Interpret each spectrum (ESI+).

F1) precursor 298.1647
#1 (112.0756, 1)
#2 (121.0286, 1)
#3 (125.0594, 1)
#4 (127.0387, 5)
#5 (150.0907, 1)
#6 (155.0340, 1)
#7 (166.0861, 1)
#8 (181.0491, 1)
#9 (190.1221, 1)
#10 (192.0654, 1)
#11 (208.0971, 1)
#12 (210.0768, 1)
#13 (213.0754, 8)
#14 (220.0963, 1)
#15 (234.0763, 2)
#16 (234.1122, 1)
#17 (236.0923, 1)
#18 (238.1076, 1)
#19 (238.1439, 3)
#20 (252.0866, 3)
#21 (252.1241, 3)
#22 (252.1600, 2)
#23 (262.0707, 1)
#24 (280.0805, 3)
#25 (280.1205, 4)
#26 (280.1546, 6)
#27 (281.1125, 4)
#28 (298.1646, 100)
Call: Tentative composition C15H24NO5+. Retention 110 s.
Peak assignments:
112.0756 = C6H10NO+
121.0286 = C7H5O2+
125.0594 = C7H9O2+
127.0387 = C6H7O3+
150.0907 = C9H12NO+
155.0340 = C7H7O4+
166.0861 = C9H12NO2+
181.0491 = C9H9O4+
190.1221 = C12H16NO+
208.0971 = C11H14NO3+
210.0768 = C10H12NO4+
213.0754 = C10H13O5+
220.0963 = C12H14NO3+
234.1122 = C13H16NO3+
236.0923 = C12H14NO4+
238.1076 = C12H16NO4+
238.1439 = C13H20NO3+
252.1241 = C13H18NO4+
252.1600 = C14H22NO3+
280.1546 = C15H22NO4+
298.1646 = C15H24NO5+ (precursor)

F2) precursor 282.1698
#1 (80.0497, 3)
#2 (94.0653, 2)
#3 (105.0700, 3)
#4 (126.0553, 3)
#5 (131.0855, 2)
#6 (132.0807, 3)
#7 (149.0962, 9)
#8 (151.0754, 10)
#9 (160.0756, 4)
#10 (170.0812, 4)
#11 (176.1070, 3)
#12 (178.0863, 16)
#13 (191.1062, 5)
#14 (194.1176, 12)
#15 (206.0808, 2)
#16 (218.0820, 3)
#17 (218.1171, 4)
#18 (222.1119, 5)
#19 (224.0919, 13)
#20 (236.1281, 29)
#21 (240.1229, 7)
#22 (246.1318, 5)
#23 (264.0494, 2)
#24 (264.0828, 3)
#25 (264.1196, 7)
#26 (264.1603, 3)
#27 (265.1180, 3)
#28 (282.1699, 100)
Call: The ion is C15H24NO4+. Retention 111 s.
Peak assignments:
80.0497 = C5H6N+
94.0653 = C6H8N+
105.0700 = C8H9+
126.0553 = C6H8NO2+
131.0855 = C10H11+
132.0807 = C9H10N+
149.0962 = C10H13O+
151.0754 = C9H11O2+
170.0812 = C8H12NO3+
176.1070 = C11H14NO+
178.0863 = C10H12NO2+
191.1062 = C12H15O2+
194.1176 = C11H16NO2+
218.1171 = C13H16NO2+
222.1119 = C12H16NO3+
224.0919 = C11H14NO4+
236.1281 = C13H18NO3+
240.1229 = C12H18NO4+
264.1603 = C15H22NO3+
282.1699 = C15H24NO4+ (precursor)

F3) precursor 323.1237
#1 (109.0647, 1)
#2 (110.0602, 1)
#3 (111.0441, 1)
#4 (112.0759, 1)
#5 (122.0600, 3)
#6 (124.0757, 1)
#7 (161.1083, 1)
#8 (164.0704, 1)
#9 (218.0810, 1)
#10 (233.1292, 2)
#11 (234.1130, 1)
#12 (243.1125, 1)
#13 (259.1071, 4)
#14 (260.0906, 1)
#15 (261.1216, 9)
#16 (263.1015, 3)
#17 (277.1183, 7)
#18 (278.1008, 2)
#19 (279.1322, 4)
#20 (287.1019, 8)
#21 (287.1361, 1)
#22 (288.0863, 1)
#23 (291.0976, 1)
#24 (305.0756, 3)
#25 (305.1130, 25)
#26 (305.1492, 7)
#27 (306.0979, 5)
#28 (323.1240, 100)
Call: The ion is C15H19N2O6+. Retention 113 s.
Peak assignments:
109.0647 = C7H9O+
110.0602 = C6H8NO+
111.0441 = C6H7O2+
122.0600 = C7H8NO+
124.0757 = C7H10NO+
164.0704 = C9H10NO2+
218.0810 = C12H12NO3+
233.1292 = C13H17N2O2+
243.1125 = C14H15N2O2+
259.1071 = C14H15N2O3+
260.0906 = C14H14NO4+
263.1015 = C13H15N2O4+
277.1183 = C14H17N2O4+
287.1019 = C15H15N2O4+
288.0863 = C15H14NO5+
291.0976 = C14H15N2O5+
305.1130 = C15H17N2O5+
306.0979 = C15H16NO6+
323.1240 = C15H19N2O6+ (precursor)

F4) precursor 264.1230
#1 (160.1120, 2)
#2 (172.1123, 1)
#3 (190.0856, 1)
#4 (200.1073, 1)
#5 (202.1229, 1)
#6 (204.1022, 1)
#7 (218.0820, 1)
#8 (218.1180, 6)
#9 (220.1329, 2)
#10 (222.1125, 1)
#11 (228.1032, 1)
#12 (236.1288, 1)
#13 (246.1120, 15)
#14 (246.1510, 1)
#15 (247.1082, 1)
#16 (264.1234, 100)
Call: The ion is C14H18NO4+. Retention 114 s.
Peak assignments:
160.1120 = C11H14N+
172.1123 = C12H14N+
190.0856 = C11H12NO2+
200.1073 = C13H14NO+
202.1229 = C13H16NO+
204.1022 = C12H14NO2+
218.0820 = C12H12NO3+
218.1180 = C13H16NO2+
220.1329 = C13H18NO2+
222.1125 = C12H16NO3+
236.1288 = C13H18NO3+
246.1120 = C14H16NO3+
264.1234 = C14H18NO4+ (precursor)

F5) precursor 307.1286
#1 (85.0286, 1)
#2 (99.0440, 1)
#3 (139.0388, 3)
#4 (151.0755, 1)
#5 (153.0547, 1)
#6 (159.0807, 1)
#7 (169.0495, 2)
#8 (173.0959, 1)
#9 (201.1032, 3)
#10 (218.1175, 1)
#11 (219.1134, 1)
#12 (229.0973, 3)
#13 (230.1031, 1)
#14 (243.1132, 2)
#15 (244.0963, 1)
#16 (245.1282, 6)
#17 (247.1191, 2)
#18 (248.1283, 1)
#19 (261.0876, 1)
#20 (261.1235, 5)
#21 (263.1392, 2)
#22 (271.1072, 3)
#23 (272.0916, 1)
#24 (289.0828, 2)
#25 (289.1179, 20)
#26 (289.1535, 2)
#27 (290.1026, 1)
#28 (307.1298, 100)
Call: The ion is C15H19N2O5+. Retention 114 s.
Peak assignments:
139.0388 = C7H7O3+
151.0755 = C9H11O2+
169.0495 = C8H9O4+
201.1032 = C12H13N2O+
218.1175 = C13H16NO2+
219.1134 = C12H15N2O2+
229.0973 = C13H13N2O2+
243.1132 = C14H15N2O2+
245.1282 = C14H17N2O2+
261.1235 = C14H17N2O3+
263.1392 = C14H19N2O3+
271.1072 = C15H15N2O3+
289.1179 = C15H17N2O4+
307.1298 = C15H19N2O5+ (precursor)

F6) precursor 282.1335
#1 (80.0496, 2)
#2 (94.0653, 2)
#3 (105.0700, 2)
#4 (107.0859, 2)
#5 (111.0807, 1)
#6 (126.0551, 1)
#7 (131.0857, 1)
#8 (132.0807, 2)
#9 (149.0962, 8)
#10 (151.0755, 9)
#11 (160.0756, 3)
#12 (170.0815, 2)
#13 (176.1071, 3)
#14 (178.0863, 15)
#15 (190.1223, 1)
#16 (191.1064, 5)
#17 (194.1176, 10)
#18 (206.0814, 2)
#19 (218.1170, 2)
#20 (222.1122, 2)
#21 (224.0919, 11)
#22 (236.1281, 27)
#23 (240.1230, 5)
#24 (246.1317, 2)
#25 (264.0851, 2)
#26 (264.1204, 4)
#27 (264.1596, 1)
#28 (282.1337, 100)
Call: Likely formula C14H19NO5 ([M+H]+, ion C14H20NO5+). Likely class: Carboxylic acids and derivatives. Retention 116 s.
Structure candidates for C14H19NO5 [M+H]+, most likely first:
CC(=O)C=CC=C(C)C1CNC(C(=O)O)C1CC(=O)O (in silico): 0.22
other: 0.78
Peak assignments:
80.0496 = C5H6N+
94.0653 = C6H8N+
105.0700 = C8H9+
107.0859 = C8H11+
111.0807 = C7H11O+
126.0551 = C6H8NO2+
131.0857 = C10H11+
132.0807 = C9H10N+
149.0962 = C10H13O+
151.0755 = C9H11O2+
160.0756 = C10H10NO+
170.0815 = C8H12NO3+
176.1071 = C11H14NO+
178.0863 = C10H12NO2+
190.1223 = C12H16NO+
191.1064 = C12H15O2+
194.1176 = C11H16NO2+
206.0814 = C11H12NO3+
218.1170 = C13H16NO2+
222.1122 = C12H16NO3+
224.0919 = C11H14NO4+
236.1281 = C13H18NO3+
240.1230 = C12H18NO4+
282.1337 = C14H20NO5+ (precursor)

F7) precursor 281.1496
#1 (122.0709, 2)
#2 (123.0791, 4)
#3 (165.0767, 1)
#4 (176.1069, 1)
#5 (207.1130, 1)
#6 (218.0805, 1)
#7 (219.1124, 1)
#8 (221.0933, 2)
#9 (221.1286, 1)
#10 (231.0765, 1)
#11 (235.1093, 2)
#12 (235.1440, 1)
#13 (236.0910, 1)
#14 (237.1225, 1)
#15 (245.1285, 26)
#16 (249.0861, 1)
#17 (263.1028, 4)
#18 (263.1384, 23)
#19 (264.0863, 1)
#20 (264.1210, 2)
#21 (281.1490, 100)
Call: The ion is C14H21N2O4+. Retention 125 s.
Structure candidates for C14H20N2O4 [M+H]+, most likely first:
NCCCC(NC(Cc1ccccc1)C(=O)O)C(=O)O: 0.16
2,5-bis(propylamino)terephthalic acid, CCCNc1cc(C(=O)O)c(NCCC)cc1C(=O)O: 0.09
other: 0.75
Peak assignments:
219.1124 = C12H15N2O2+
245.1285 = C14H17N2O2+
263.1384 = C14H19N2O3+
281.1490 = C14H21N2O4+ (precursor)

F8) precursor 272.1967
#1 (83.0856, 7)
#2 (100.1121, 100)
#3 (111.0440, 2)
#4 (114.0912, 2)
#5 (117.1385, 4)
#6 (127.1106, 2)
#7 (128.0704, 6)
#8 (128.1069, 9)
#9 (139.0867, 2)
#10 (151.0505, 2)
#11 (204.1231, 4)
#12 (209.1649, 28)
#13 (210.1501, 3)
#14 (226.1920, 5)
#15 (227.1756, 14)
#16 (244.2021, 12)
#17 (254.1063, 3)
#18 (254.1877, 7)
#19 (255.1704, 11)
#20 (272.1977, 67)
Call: Likely formula C13H25N3O3 ([M+H]+, ion C13H26N3O3+). Retention 126 s.
Peak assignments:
83.0856 = C6H11+
100.1121 = C6H14N+
128.0704 = C6H10NO2+
128.1069 = C7H14NO+
209.1649 = C12H21N2O+
226.1920 = C12H24N3O+
227.1756 = C12H23N2O2+
244.2021 = C12H26N3O2+
255.1704 = C13H23N2O3+
272.1977 = C13H26N3O3+ (precursor)

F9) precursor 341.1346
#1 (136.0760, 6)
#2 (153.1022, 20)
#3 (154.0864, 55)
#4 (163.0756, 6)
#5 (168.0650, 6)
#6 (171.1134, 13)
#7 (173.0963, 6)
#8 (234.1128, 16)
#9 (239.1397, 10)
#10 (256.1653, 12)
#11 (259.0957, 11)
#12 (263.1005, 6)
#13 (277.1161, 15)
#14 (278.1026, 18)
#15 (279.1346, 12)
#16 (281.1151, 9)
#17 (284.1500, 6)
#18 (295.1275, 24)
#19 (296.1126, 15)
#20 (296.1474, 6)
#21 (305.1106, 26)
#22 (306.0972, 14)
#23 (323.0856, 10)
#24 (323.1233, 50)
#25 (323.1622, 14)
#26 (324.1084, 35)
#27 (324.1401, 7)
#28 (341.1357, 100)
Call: The ion is C15H21N2O7+. Retention 127 s.
Peak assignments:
136.0760 = C8H10NO+
153.1022 = C8H13N2O+
154.0864 = C8H12NO2+
163.0756 = C10H11O2+
168.0650 = C8H10NO3+
171.1134 = C8H15N2O2+
173.0963 = C12H13O+
234.1128 = C13H16NO3+
239.1397 = C12H19N2O3+
278.1026 = C14H16NO5+
279.1346 = C14H19N2O4+
295.1275 = C14H19N2O5+
296.1126 = C14H18NO6+
306.0972 = C15H16NO6+
323.1233 = C15H19N2O6+
324.1084 = C15H18NO7+
341.1357 = C15H21N2O7+ (precursor)

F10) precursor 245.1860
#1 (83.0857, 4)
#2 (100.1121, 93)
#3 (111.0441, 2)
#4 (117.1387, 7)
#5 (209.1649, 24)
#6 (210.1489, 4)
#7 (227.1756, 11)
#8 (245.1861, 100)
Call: Likely formula C12H24N2O3 ([M+H]+, ion C12H25N2O3+). Retention 127 s.
Structure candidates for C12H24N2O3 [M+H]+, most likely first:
6-(6-aminohexylamino)-6-oxohexanoic acid, NCCCCCCNC(=O)CCCCC(=O)O (in silico): 0.22
other: 0.78
Peak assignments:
83.0857 = C6H11+
100.1121 = C6H14N+
117.1387 = C6H17N2+
209.1649 = C12H21N2O+
210.1489 = C12H20NO2+
227.1756 = C12H23N2O2+
245.1861 = C12H25N2O3+ (precursor)

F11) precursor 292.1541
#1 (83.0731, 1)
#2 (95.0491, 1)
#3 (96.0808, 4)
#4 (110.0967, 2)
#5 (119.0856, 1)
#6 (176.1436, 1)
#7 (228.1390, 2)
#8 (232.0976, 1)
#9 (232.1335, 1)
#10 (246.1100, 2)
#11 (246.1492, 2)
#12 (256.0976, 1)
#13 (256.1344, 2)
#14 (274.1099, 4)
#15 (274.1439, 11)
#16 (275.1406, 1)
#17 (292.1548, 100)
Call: Likely formula C16H21NO4 ([M+H]+, ion C16H22NO4+). Retention 127 s.
Structure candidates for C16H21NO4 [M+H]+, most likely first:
O=C1CC2CC3C(=O)C4(O)N5CCCC13C4(C2)C(O)CC5: 0.19
O=C1C=C2C(O)(CCCN3CCC4=CCC(O)CC423)CO1: 0.12
other: 0.69
Peak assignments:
95.0491 = C6H7O+
96.0808 = C6H10N+
110.0967 = C7H12N+
119.0856 = C9H11+
176.1436 = C12H18N+
228.1390 = C15H18NO+
232.0976 = C13H14NO3+
232.1335 = C14H18NO2+
246.1492 = C15H20NO2+
256.1344 = C16H18NO2+
274.1439 = C16H20NO3+
292.1548 = C16H22NO4+ (precursor)

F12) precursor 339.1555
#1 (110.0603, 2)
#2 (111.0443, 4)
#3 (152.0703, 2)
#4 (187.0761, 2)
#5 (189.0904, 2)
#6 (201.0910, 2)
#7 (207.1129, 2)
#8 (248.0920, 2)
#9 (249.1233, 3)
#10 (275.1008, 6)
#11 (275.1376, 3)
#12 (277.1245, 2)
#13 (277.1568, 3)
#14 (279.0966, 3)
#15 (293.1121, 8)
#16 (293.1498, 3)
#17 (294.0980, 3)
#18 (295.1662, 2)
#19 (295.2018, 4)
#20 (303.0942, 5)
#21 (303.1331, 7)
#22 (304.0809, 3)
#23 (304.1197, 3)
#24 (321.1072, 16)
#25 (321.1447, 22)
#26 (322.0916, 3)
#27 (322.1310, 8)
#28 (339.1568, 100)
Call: The ion is C16H23N2O6+. Retention 128 s.
Structure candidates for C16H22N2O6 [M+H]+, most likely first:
Pyriferine b, C=C1CCC(OC)C(=O)C1=C(O)C1(C)NC(=O)CCC(N)C(=O)O1: 0.13
other: 0.87
Peak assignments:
110.0603 = C6H8NO+
111.0443 = C6H7O2+
152.0703 = C8H10NO2+
187.0761 = C12H11O2+
189.0904 = C12H13O2+
201.0910 = C13H13O2+
207.1129 = C11H15N2O2+
248.0920 = C13H14NO4+
249.1233 = C13H17N2O3+
279.0966 = C13H15N2O5+
293.1121 = C14H17N2O5+
293.1498 = C15H21N2O4+
294.0980 = C14H16NO6+
295.1662 = C15H23N2O4+
303.1331 = C16H19N2O4+
321.1447 = C16H21N2O5+
339.1568 = C16H23N2O6+ (precursor)

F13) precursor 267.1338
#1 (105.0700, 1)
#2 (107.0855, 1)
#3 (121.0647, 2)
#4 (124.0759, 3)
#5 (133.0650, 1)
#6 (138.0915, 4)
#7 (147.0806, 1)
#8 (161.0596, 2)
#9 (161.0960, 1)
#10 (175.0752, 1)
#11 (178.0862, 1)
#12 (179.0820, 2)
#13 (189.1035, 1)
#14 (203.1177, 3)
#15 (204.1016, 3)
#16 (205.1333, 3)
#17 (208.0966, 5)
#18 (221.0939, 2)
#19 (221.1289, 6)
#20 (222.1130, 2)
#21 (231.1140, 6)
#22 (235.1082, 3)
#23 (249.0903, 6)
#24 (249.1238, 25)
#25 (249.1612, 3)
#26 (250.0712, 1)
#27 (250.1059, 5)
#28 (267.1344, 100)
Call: The ion is C13H19N2O4+. Retention 128 s.
Peak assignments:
105.0700 = C8H9+
107.0855 = C8H11+
121.0647 = C8H9O+
124.0759 = C7H10NO+
133.0650 = C9H9O+
138.0915 = C8H12NO+
147.0806 = C10H11O+
161.0596 = C10H9O2+
161.0960 = C11H13O+
175.0752 = C11H11O2+
178.0862 = C10H12NO2+
179.0820 = C9H11N2O2+
203.1177 = C12H15N2O+
204.1016 = C12H14NO2+
205.1333 = C12H17N2O+
208.0966 = C11H14NO3+
221.1289 = C12H17N2O2+
222.1130 = C12H16NO3+
231.1140 = C13H15N2O2+
235.1082 = C12H15N2O3+
249.1238 = C13H17N2O3+
267.1344 = C13H19N2O4+ (precursor)

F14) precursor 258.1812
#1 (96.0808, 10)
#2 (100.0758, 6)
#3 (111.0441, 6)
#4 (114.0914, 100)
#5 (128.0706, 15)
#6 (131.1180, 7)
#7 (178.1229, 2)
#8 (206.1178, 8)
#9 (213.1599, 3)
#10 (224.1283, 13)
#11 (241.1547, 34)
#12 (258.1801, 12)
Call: Likely formula C12H23N3O3 ([M+H]+, ion C12H24N3O3+). Likely class: Fatty Acyls. Retention 129 s.
Structure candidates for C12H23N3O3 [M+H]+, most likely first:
NC(=O)CCCCCNC(=O)CCCCC(N)=O (in silico): 0.18
other: 0.82
Peak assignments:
96.0808 = C6H10N+
100.0758 = C5H10NO+
111.0441 = C6H7O2+
114.0914 = C6H12NO+
128.0706 = C6H10NO2+
131.1180 = C6H15N2O+
241.1547 = C12H21N2O3+
258.1801 = C12H24N3O3+ (precursor)

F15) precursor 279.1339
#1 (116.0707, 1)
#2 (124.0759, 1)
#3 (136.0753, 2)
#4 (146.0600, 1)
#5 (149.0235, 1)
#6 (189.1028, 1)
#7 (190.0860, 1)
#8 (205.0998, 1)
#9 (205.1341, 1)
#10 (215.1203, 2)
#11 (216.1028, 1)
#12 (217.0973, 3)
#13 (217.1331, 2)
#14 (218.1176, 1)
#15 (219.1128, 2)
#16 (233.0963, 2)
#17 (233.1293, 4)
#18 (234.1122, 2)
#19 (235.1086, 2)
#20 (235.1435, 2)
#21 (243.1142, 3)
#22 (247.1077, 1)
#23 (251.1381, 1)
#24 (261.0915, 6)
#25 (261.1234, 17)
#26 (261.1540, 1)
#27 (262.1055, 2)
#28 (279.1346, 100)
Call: The ion is C14H19N2O4+. Retention 130 s.
Peak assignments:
116.0707 = C5H10NO2+
124.0759 = C7H10NO+
136.0753 = C8H10NO+
149.0235 = C8H5O3+
190.0860 = C11H12NO2+
216.1028 = C13H14NO2+
217.0973 = C12H13N2O2+
217.1331 = C13H17N2O+
219.1128 = C12H15N2O2+
233.1293 = C13H17N2O2+
234.1122 = C13H16NO3+
235.1086 = C12H15N2O3+
235.1435 = C13H19N2O2+
247.1077 = C13H15N2O3+
261.1234 = C14H17N2O3+
279.1346 = C14H19N2O4+ (precursor)

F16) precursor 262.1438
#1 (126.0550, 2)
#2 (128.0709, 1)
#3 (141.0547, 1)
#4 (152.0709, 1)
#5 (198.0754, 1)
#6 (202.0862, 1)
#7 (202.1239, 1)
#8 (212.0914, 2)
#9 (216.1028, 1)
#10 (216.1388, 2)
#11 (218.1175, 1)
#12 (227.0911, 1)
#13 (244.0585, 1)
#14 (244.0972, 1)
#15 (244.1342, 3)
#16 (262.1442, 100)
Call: The ion is C15H20NO3+. Retention 130 s.
Peak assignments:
126.0550 = C6H8NO2+
128.0709 = C6H10NO2+
141.0547 = C7H9O3+
152.0709 = C8H10NO2+
202.0862 = C12H12NO2+
216.1028 = C13H14NO2+
216.1388 = C14H18NO+
218.1175 = C13H16NO2+
244.1342 = C15H18NO2+
262.1442 = C15H20NO3+ (precursor)

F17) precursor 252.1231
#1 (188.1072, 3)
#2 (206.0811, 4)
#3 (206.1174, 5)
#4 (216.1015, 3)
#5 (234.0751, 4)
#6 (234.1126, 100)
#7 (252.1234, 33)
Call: Likely formula C13H17NO4 ([M+H]+, ion C13H18NO4+). Retention 136 s.
Peak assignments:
206.0811 = C11H12NO3+
206.1174 = C12H16NO2+
234.1126 = C13H16NO3+
252.1234 = C13H18NO4+ (precursor)

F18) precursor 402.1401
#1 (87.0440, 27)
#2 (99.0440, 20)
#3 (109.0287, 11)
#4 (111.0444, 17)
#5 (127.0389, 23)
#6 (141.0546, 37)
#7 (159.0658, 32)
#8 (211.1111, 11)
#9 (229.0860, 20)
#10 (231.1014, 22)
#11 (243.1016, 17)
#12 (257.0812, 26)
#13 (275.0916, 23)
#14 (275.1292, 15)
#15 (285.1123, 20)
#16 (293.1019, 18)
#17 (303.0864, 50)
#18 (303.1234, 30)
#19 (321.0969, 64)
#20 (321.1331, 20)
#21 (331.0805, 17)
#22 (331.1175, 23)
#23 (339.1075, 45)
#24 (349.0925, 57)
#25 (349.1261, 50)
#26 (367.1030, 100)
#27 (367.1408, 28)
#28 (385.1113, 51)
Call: Likely formula C17H20O10 ([M+NH4]+, ion C17H24NO10+). Retention 138 s.
Peak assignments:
87.0440 = C4H7O2+
99.0440 = C5H7O2+
109.0287 = C6H5O2+
111.0444 = C6H7O2+
127.0389 = C6H7O3+
141.0546 = C7H9O3+
159.0658 = C7H11O4+
211.1111 = C15H15O+
229.0860 = C14H13O3+
231.1014 = C14H15O3+
243.1016 = C15H15O3+
257.0812 = C15H13O4+
275.0916 = C15H15O5+
293.1019 = C15H17O6+
303.0864 = C16H15O6+
321.0969 = C16H17O7+
331.0805 = C17H15O7+
339.1075 = C16H19O8+
349.0925 = C17H17O8+
367.1030 = C17H19O9+
385.1113 = C17H21O10+

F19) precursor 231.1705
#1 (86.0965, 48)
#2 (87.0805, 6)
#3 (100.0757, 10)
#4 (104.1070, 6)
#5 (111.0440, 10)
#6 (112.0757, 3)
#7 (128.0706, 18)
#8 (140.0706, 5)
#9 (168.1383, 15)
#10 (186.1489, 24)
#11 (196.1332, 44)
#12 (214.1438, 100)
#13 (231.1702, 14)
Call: Likely formula C11H22N2O3 ([M+H]+, ion C11H23N2O3+). Likely class: Fatty Acyls. Retention 138 s.
Structure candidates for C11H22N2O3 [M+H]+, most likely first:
NC(=O)CCCCC(=O)NCCCCCO (in silico): 0.14
other: 0.86
Peak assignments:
86.0965 = C5H12N+
87.0805 = C5H11O+
100.0757 = C5H10NO+
104.1070 = C5H14NO+
111.0440 = C6H7O2+
128.0706 = C6H10NO2+
168.1383 = C10H18NO+
186.1489 = C10H20NO2+
196.1332 = C11H18NO2+
214.1438 = C11H20NO3+
231.1702 = C11H23N2O3+ (precursor)

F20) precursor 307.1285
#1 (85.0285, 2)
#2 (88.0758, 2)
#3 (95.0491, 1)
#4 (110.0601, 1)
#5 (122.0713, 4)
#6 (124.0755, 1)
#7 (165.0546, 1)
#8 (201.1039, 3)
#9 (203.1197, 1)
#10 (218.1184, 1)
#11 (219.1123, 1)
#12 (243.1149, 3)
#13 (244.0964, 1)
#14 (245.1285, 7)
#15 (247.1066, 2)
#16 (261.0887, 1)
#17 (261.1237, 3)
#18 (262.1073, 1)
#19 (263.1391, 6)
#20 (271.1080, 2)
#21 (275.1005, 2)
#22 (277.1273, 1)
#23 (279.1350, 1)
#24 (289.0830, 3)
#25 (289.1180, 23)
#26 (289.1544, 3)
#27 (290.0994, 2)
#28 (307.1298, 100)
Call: The ion is C15H19N2O5+. Retention 139 s.
Peak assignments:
85.0285 = C4H5O2+
88.0758 = C4H10NO+
95.0491 = C6H7O+
110.0601 = C6H8NO+
165.0546 = C9H9O3+
219.1123 = C12H15N2O2+
244.0964 = C14H14NO3+
245.1285 = C14H17N2O2+
247.1066 = C13H15N2O3+
261.1237 = C14H17N2O3+
262.1073 = C14H16NO4+
263.1391 = C14H19N2O3+
271.1080 = C15H15N2O3+
279.1350 = C14H19N2O4+
289.1180 = C15H17N2O4+
307.1298 = C15H19N2O5+ (precursor)

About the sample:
Source given for the study: environmental samples
Acquired on: Q Exactive
Material: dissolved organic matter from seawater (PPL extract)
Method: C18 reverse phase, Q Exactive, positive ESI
Extract: solid phase extraction (PPL), methanol
Dataset: Lab ETNP 2017 and 2018
MassIVE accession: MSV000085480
